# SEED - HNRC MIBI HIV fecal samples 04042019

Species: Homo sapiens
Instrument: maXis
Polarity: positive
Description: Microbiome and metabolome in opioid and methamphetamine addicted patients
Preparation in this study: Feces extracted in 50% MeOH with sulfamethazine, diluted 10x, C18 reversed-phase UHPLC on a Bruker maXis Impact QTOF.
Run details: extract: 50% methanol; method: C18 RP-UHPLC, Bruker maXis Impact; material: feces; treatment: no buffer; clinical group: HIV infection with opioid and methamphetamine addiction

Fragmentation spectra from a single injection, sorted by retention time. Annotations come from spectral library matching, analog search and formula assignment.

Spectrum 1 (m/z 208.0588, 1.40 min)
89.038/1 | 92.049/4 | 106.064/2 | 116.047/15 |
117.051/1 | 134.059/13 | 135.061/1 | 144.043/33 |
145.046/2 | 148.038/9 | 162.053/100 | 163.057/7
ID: Likely formula C10H9NO4 ([M+H]+, ion C10H10NO4+). Class: Indoles and derivatives. (p = 1.00).
Ranked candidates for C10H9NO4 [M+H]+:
- 2-(7-hydroxy-2-oxo-1,3-dihydroindol-3-yl)acetic acid, O=C(O)CC1C(=O)Nc2c(O)cccc21 14%
- 2-(6-hydroxy-2-oxo-1,3-dihydroindol-3-yl)acetic acid, O=C(O)CC1C(=O)Nc2cc(O)ccc21 5%
- 2-(5-hydroxy-2-oxo-1,3-dihydroindol-3-yl)acetic acid, O=C(O)CC1C(=O)Nc2ccc(O)cc21 (in silico) 3%
- other 78%
Fragment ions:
- 162.053 C9H8NO2+ loss of CH2O2
- 148.038 C8H6NO2+ loss of C2H4O2
- 144.043 C9H6NO+ loss of CH2O2 + H2O
- 134.059 C8H8NO+ loss of C2H2O3
- 116.047 C8H6N+ loss of C2H4O4
- 92.049 C6H6N+

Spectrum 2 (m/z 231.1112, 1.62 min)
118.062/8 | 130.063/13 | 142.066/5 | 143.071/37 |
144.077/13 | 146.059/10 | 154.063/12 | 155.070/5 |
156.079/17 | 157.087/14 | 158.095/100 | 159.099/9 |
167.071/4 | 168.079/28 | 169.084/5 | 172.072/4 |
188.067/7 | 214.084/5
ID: Putatively Tetrahydroharman-3-carboxylic acid (C13H14N2O2, [M+H]+): CC1NC(C(=O)O)Cc2c1[nH]c1ccccc21.
Fragment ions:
- 214.084 C13H12NO2+ loss of NH3
- 188.067 C11H10NO2+ loss of C2H5N
- 168.079 C12H10N+ loss of CH5NO2
- 158.095 C11H12N+ loss of C2H3NO2
- 156.079 C11H10N+ loss of C2H5NO2
- 154.063 C11H8N+ loss of C2H7NO2
- 146.059 C9H8NO+ loss of C4H7NO
- 130.063 C9H8N+ indolylmethyl (quinolinium)
- 118.062 C8H8N+

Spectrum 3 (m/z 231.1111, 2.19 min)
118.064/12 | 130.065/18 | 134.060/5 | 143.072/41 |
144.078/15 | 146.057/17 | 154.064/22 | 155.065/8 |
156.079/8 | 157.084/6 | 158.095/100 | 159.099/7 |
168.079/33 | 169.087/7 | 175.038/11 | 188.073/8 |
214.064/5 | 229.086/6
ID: Level 2: Tetrahydroharman-3-carboxylic acid | C13H14N2O2 | [M+H]+ | CC1NC(C(=O)O)Cc2c1[nH]c1ccccc21. Belongs to Alkaloids and derivatives / Harmala alkaloids.
Fragment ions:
- 168.079 C12H10N+ loss of CH5NO2
- 158.095 C11H12N+ loss of C2H3NO2
- 156.079 C11H10N+ loss of C2H5NO2
- 154.064 C11H8N+ loss of C2H7NO2
- 146.057 C9H8NO+ loss of C4H7NO
- 144.078 C10H10N+ loss of C3H5NO2
- 130.065 C9H8N+ indolylmethyl (quinolinium)
- 118.064 C8H8N+

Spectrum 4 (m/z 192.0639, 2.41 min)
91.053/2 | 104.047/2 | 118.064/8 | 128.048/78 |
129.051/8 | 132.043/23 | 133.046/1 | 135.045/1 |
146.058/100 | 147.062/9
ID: Level 2: (2-oxo-2,3-dihydro-1H-indol-3-yl)acetic acid | C10H9NO3 | [M+H]+ | O=C(O)CC1C(O)=Nc2ccccc21 Stereochemistry is not determined. Compound class: Organoheterocyclic compounds > Indoles and derivatives.
Fragment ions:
- 146.058 C9H8NO+ loss of CH2O2
- 132.043 C8H6NO+ loss of C2H4O2
- 128.048 C9H6N+ loss of CH2O2 + H2O
- 118.064 C8H8N+ loss of C2H2O3
- 104.047 C7H6N+ loss of C3H4O3
- 91.053 C7H7+ benzyl/tropylium

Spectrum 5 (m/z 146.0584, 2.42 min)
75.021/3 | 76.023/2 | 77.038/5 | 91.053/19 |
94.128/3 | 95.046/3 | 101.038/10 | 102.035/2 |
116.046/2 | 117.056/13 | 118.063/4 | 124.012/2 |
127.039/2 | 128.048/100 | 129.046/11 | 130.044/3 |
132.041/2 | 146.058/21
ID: The ion is C9H8NO+. Class: Isoquinolines and derivatives. (p = 1.00).
Fragment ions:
- 146.058 C9H8NO+ precursor
- 128.048 C9H6N+ loss of H2O
- 118.063 C8H8N+ loss of CO
- 101.038 C8H5+ loss of CH3NO
- 91.053 C7H7+ loss of C2HNO
- 77.038 C6H5+ loss of C3H3NO

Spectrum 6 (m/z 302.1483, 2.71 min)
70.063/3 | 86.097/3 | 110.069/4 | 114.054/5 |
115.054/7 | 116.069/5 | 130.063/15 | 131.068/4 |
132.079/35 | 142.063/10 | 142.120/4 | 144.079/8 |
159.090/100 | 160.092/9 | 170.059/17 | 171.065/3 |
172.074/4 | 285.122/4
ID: Level 3: C16H19N3O3 | [M+H]+ | trp-pro or isomer | C1CC(C(=O)O)N(C(=O)C(N)Cc2c[nH]c3ccccc23)C1. Class: Organic acids and derivatives > Carboxylic acids and derivatives.
Fragment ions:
- 285.122 C16H17N2O3+ loss of NH3
- 170.059 C11H8NO+
- 159.090 C10H11N2+
- 144.079 C10H10N+
- 132.079 C9H10N+

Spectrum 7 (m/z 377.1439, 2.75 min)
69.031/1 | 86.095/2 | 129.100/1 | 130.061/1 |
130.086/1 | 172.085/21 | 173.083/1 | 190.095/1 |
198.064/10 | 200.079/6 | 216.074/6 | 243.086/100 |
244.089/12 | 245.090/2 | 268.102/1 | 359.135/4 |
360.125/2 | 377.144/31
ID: Level 2: Riboflavin | C17H20N4O6 | [M+H]+ | Cc1cc2nc3c(=O)[nH]c(=O)nc-3n(CC(O)C(O)C(O)CO)c2cc1C.
Fragment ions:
- 377.144 C17H21N4O6+ precursor
- 200.079 C11H10N3O+
- 198.064 C11H8N3O+
- 172.085 C10H10N3+

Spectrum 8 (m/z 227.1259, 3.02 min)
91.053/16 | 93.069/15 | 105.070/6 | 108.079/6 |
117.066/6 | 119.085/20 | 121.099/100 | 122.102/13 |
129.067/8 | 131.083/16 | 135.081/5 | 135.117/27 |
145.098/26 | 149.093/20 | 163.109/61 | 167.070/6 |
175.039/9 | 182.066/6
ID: Likely formula C12H18O4 ([M+H]+, ion C12H19O4+). (p = 0.92).
Ranked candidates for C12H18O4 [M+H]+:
- 12-hydroxyjasmonic acid, O=C(O)CC1CCC(=O)C1CC=CCCO 16%
- 5-[4-(5-oxooxolan-2-yl)butyl]oxolan-2-one, O=C1CCC(CCCCC2CCC(=O)O2)O1 10%
- 3-(2-oxo-1-oxaspiro[4.5]decan-4-yl)propanoic acid, O=C(O)CCC1CC(=O)OC12CCCCC2 3%
- other 71%
Fragment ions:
- 167.070 C9H11O3+ loss of C3H8O
- 163.109 C11H15O+ loss of CH2O2 + H2O
- 149.093 C10H13O+ loss of C2H6O3
- 145.098 C11H13+ loss of CH6O4
- 135.117 C10H15+ loss of C2H4O4
- 131.083 C10H11+ loss of C2H8O4
- 129.067 C10H9+ loss of C2H10O4
- 121.099 C9H13+
- 119.085 C9H11+
- 105.070 C8H9+
- 93.069 C7H9+
- 91.053 C7H7+

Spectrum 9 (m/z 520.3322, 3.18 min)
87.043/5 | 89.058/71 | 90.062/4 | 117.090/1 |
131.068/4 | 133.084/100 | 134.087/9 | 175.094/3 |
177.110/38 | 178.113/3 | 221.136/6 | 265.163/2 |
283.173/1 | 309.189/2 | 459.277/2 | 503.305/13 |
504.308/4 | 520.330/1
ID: Level 2: undecaethylene glycol | C22H46O12 | [M+NH4]+ | C(COCCOCCOCCOCCOCCOCCOCCOCCOCCO)OCCO.
Fragment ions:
- 520.330 C22H50NO12+ precursor
- 503.305 C22H47O12+ loss of NH3
- 221.136 C10H21O5+
- 177.110 C8H17O4+
- 175.094 C8H15O4+
- 133.084 C6H13O3+
- 131.068 C6H11O3+
- 89.058 C4H9O2+
- 87.043 C4H7O2+

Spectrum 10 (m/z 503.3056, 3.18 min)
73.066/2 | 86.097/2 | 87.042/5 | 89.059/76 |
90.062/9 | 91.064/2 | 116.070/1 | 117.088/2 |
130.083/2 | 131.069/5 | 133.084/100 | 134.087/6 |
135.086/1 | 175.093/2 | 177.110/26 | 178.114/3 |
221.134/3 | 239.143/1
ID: Neutral formula C22H46O12 ([M+H]+); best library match undecaethylene glycol, SMILES OCCOCCOCCOCCOCCOCCOCCOCCOCCOCCOCCO. Compound class: Organooxygen compounds.
Fragment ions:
- 177.110 C8H17O4+
- 175.093 C8H15O4+
- 133.084 C6H13O3+
- 131.069 C6H11O3+
- 117.088 C6H13O2+
- 89.059 C4H9O2+
- 87.042 C4H7O2+

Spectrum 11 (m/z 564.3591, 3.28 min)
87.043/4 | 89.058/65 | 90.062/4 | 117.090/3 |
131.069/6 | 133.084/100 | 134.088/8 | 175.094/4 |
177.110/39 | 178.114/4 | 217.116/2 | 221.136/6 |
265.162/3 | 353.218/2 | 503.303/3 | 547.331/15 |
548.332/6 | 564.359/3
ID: dodecaethylene glycol, C24H50O13, [M+NH4]+, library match (level 2). SMILES OCCOCCOCCOCCOCCOCCOCCOCCOCCOCCOCCOCCO. Class: Organic oxygen compounds > Organooxygen compounds.
Fragment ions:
- 564.359 C24H54NO13+ precursor
- 547.331 C24H51O13+ loss of NH3
- 503.303 C22H47O12+ loss of C2H7NO
- 265.162 C12H25O6+
- 221.136 C10H21O5+
- 177.110 C8H17O4+
- 175.094 C8H15O4+
- 133.084 C6H13O3+
- 131.069 C6H11O3+
- 117.090 C6H13O2+
- 89.058 C4H9O2+
- 87.043 C4H7O2+

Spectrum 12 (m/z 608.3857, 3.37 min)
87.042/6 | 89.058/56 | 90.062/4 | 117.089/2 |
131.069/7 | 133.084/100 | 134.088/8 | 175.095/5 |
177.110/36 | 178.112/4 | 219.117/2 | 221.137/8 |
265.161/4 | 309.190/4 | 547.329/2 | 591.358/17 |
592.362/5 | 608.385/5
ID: C26H54O14, [M+NH4]+: HO-PEG13-OH or an isomer (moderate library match). OCCOCCOCCOCCOCCOCCOCCOCCOCCOCCOCCOCCOCCO.
Fragment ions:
- 608.385 C26H58NO14+ precursor
- 221.137 C10H21O5+
- 177.110 C8H17O4+
- 133.084 C6H13O3+
- 117.089 C6H13O2+
- 89.058 C4H9O2+
- 87.042 C4H7O2+

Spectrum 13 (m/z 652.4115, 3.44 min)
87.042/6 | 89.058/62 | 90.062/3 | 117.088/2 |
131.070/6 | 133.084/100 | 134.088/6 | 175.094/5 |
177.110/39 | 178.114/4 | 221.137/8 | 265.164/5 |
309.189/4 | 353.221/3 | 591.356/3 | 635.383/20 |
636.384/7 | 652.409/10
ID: Tentative: HO-PEG14-OH (C28H58O15, [M+NH4]+), O(CCOCCOCCOCCOCCO)CCOCCOCCOCCOCCOCCOCCOCCOCCO, or a close isomer.
Fragment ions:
- 652.409 C28H62NO15+ precursor
- 353.221 C27H29+
- 221.137 C10H21O5+
- 177.110 C8H17O4+
- 175.094 C8H15O4+
- 133.084 C6H13O3+
- 131.070 C6H11O3+
- 89.058 C4H9O2+
- 87.042 C4H7O2+

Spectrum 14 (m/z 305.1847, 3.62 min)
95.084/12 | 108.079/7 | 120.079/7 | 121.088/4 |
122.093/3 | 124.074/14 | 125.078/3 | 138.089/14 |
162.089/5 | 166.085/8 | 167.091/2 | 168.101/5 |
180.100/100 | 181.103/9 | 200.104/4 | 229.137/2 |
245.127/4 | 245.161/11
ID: The ion is C17H25N2O3+. (p = 0.98).
Fragment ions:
- 245.161 C15H21N2O+ loss of C2H4O2
- 245.127 C14H17N2O2+ loss of C3H8O
- 180.100 C10H14NO2+
- 168.101 C9H14NO2+
- 166.085 C9H12NO2+
- 162.089 C10H12NO+
- 138.089 C8H12NO+
- 124.074 C7H10NO+
- 120.079 C8H10N+
- 108.079 C7H10N+
- 95.084 C7H11+

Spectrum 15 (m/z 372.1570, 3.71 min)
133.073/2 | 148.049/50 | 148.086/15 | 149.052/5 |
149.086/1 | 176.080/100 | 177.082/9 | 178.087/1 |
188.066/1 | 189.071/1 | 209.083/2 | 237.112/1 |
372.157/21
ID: Putatively Trazodone (C19H22ClN5O, [M+H]+): O=c1n(CCCN2CCN(c3cccc(Cl)c3)CC2)nc2ccccn12. Belongs to Diazinanes.
Fragment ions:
- 209.083 C11H14ClN2+
- 133.073 C8H9N2+

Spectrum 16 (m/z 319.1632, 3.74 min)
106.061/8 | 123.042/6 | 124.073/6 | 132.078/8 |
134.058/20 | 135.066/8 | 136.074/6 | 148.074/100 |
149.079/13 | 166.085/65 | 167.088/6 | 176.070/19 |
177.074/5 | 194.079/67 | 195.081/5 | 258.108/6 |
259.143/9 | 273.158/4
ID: Likely formula C17H22N2O4 ([M+H]+, ion C17H23N2O4+). (p = 0.87).
Fragment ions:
- 273.158 C16H21N2O2+ loss of CH2O2
- 259.143 C15H19N2O2+ loss of C2H4O2
- 258.108 C15H16NO3+ loss of C2H7NO
- 194.079 C10H12NO3+
- 176.070 C10H10NO2+
- 166.085 C9H12NO2+
- 148.074 C9H10NO+
- 136.074 C8H10NO+
- 134.058 C8H8NO+
- 132.078 C9H10N+
- 124.073 C7H10NO+
- 123.042 C7H7O2+

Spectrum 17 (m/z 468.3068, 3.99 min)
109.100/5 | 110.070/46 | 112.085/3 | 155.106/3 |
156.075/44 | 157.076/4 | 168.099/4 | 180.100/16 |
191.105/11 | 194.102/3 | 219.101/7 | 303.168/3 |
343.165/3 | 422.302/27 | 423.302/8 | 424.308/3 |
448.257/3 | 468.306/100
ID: Likely formula C24H41N3O6 ([M+H]+, ion C24H42N3O6+). (p = 0.92).
Fragment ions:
- 468.306 C24H42N3O6+ precursor
- 219.101 C13H15O3+
- 191.105 C12H15O2+
- 180.100 C10H14NO2+
- 168.099 C9H14NO2+
- 156.075 C6H10N3O2+
- 155.106 C9H15O2+
- 112.085 C5H10N3+
- 110.070 C5H8N3+
- 109.100 C8H13+

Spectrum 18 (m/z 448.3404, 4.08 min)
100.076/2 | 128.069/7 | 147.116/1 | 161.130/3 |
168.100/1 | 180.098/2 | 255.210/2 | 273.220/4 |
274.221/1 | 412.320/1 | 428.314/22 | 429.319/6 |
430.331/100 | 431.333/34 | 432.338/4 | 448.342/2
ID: The ion is C27H46NO4+. Class: Steroids and steroid derivatives. (p = 1.00).
Fragment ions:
- 448.342 C27H46NO4+ precursor
- 430.331 C27H44NO3+ loss of H2O
- 128.069 C6H10NO2+

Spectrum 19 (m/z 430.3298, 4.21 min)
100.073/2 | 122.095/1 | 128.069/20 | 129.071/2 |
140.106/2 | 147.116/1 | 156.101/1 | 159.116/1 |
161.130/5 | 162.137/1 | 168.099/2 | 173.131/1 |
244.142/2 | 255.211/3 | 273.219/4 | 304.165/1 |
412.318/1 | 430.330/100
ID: The ion is C27H44NO3+. Class: Steroids and steroid derivatives. (p = 1.00).
Fragment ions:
- 430.330 C27H44NO3+ precursor
- 412.318 C27H42NO2+ loss of H2O
- 273.219 C19H29O+
- 255.211 C19H27+
- 168.099 C9H14NO2+
- 161.130 C12H17+
- 156.101 C8H14NO2+
- 147.116 C11H15+
- 140.106 C8H14NO+
- 128.069 C6H10NO2+
- 100.073 C5H10NO+

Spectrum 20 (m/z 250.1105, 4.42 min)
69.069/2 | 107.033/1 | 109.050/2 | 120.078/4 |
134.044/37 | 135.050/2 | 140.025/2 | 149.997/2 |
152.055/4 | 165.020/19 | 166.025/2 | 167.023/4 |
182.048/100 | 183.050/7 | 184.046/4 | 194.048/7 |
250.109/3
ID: Likely formula C11H15N5S ([M+H]+, ion C11H16N5S+). Class: Imidazopyrimidines. (p = 0.98).
Ranked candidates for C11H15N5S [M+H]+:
- N-(3-methylbut-2-enyl)-2-methylsulfanyl-7H-purin-6-amine, CSc1nc(NCC=C(C)C)c2[nH]cnc2n1 34%
- other 66%
Fragment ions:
- 250.109 C11H16N5S+ precursor
- 194.048 C7H8N5S+ loss of C4H8
- 182.048 C6H8N5S+ loss of C5H8
- 165.020 C6H5N4S+ loss of C5H11N
- 134.044 C5H4N5+

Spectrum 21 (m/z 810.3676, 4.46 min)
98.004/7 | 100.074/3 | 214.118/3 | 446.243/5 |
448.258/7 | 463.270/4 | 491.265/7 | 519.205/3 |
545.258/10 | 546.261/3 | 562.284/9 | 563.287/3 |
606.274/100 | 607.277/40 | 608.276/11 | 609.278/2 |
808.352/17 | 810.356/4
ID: No confident match or formula.

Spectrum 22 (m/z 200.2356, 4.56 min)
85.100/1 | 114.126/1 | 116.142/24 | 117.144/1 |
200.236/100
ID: The ion is C13H30N+. Class: Organonitrogen compounds. (p = 1.00).
Fragment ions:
- 200.236 C13H30N+ precursor
- 116.142 C7H18N+ loss of C6H12
- 114.126 C7H16N+ loss of C6H14

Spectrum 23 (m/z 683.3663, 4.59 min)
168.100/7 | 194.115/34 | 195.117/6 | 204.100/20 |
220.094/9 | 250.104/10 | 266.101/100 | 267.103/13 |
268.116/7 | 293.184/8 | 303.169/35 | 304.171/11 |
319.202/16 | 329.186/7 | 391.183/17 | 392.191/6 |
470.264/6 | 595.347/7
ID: Unknown.

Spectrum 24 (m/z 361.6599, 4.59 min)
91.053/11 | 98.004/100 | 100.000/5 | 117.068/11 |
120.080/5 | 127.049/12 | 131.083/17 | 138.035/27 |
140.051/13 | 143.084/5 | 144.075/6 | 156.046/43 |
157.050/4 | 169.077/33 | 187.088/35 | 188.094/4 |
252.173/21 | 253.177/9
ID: No annotation.

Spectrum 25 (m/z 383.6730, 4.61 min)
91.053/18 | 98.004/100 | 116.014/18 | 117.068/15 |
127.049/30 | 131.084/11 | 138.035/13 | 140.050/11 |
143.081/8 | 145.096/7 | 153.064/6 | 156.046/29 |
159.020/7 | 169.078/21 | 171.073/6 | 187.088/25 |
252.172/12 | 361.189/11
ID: Unassigned.

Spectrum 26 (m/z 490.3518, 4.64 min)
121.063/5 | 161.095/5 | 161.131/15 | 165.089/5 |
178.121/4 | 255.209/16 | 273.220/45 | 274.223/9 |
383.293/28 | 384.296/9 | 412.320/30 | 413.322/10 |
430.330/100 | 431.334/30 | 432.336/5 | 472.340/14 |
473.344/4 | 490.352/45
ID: Likely formula C29H47NO5 ([M+H]+, ion C29H48NO5+). Class: Steroids and steroid derivatives. (p = 0.94).
Ranked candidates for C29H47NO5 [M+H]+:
- CC(=O)OC1CC(CO)CNC12OC1CC3C4CCC5CC(O)CCC5(C)C4CCC3(C)C1C2C (in silico) 15%
- CC(=O)OC1CCC2(C)C(CCC3C2CCC2(C)C3CC3OC4(NCC(CO)CC4O)C(C)C32)C1 (in silico) 3%
- other 82%
Fragment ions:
- 490.352 C29H48NO5+ precursor
- 472.340 C29H46NO4+ loss of H2O
- 430.330 C27H44NO3+ loss of C2H4O2
- 412.320 C27H42NO2+ loss of C2H6O3
- 383.293 C26H39O2+
- 273.220 C19H29O+
- 255.209 C19H27+
- 178.121 C11H16NO+
- 165.089 C10H13O2+
- 161.131 C12H17+
- 161.095 C11H13O+
- 121.063 C8H9O+

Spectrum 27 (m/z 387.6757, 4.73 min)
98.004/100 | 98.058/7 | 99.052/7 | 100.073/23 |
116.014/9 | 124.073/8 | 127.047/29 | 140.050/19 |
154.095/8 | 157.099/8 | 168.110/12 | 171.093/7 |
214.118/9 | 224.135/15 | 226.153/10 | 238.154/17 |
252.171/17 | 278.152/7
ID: No confident match or formula.

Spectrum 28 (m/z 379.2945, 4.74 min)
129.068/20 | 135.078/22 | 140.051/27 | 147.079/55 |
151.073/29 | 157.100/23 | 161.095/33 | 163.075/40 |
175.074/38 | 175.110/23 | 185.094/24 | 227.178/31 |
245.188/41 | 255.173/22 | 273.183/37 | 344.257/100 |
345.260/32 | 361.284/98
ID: Likely formula C22H38N2O3 ([M+H]+, ion C22H39N2O3+). (p = 0.77).
Fragment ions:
- 361.284 C22H37N2O2+ loss of H2O
- 344.257 C22H34NO2+ loss of H2O + NH3
- 245.188 C17H25O+
- 185.094 C13H13O+
- 175.110 C12H15O+
- 175.074 C11H11O2+
- 163.075 C10H11O2+
- 161.095 C11H13O+
- 157.100 C12H13+
- 151.073 C9H11O2+
- 147.079 C10H11O+
- 135.078 C9H11O+
- 129.068 C10H9+

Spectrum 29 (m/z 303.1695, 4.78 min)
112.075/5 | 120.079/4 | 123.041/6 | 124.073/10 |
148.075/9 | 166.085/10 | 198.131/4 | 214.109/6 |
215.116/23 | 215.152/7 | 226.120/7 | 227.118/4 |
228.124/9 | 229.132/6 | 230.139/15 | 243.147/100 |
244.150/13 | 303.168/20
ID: The ion is C17H23N2O3+. Class: Tetrapyrroles and derivatives. (p = 1.00).
Fragment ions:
- 303.168 C17H23N2O3+ precursor
- 243.147 C15H19N2O+ loss of C2H4O2
- 229.132 C14H17N2O+ loss of C3H6O2
- 226.120 C15H16NO+ loss of C2H7NO2
- 215.152 C14H19N2+ loss of C3H4O3
- 215.116 C13H15N2O+ loss of C4H8O2
- 166.085 C9H12NO2+
- 148.075 C9H10NO+
- 124.073 C7H10NO+
- 123.041 C7H7O2+
- 120.079 C8H10N+
- 112.075 C6H10NO+
